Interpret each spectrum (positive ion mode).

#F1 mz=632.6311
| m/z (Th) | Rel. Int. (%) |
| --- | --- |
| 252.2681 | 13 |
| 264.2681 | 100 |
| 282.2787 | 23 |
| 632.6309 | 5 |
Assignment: ceramide; Cer 18:1;O2/24:0; C42H83NO3; [M+H-H2O]+. Observed at 3830 s.
Fragment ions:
  m/z 632.6309 C42H82NO2+ precursor
  m/z 282.2787 C18H36NO+
  m/z 264.2681 C18H34N+
  m/z 252.2681 C17H34N+

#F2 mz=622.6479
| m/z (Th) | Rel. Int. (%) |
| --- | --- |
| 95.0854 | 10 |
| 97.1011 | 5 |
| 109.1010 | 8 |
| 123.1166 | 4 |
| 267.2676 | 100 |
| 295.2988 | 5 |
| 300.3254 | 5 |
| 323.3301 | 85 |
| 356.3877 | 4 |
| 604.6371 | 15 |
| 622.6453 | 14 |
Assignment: Ion formula probably C41H84NO2+. Confidence 0.86. Observed at 4095 s.
Fragment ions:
  m/z 622.6453 C41H84NO2+ precursor
  m/z 604.6371 C41H82NO+ (loss of H2O)
  m/z 356.3877 C23H50NO+
  m/z 323.3301 C22H43O+
  m/z 300.3254 C19H42NO+
  m/z 295.2988 C20H39O+
  m/z 267.2676 C18H35O+
  m/z 123.1166 C9H15+
  m/z 109.1010 C8H13+
  m/z 97.1011 C7H13+
  m/z 95.0854 C7H11+

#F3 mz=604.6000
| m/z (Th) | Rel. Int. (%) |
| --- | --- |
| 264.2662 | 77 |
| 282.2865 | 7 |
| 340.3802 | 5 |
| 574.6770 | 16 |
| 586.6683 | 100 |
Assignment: ceramide; Cer 18:1;O2/22:0; C40H79NO3; [M+H-H2O]+. Observed at 3847 s.
Fragment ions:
  m/z 264.2662 C18H34N+

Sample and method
Sample origin: Homo sapiens
Instrument: LTQ Orbitrap Velos
Study design: Lipidomics of primary human lung fibroblasts infected with recombinant MERS coronavirus (icMERS-CoV) or mock-infected, sampled over a 0 to 48 h time course. The design aims to capture host lipid responses to infection.
Sample: treatment: icMERS-CoV infection; material: primary lung fibroblasts; time: 36 h; method: lipidomics LC-MS/MS, HSST3 column, positive mode
Study: Primary human fibroblasts Lipidome response to an icMERS coronavirus (GNPS)
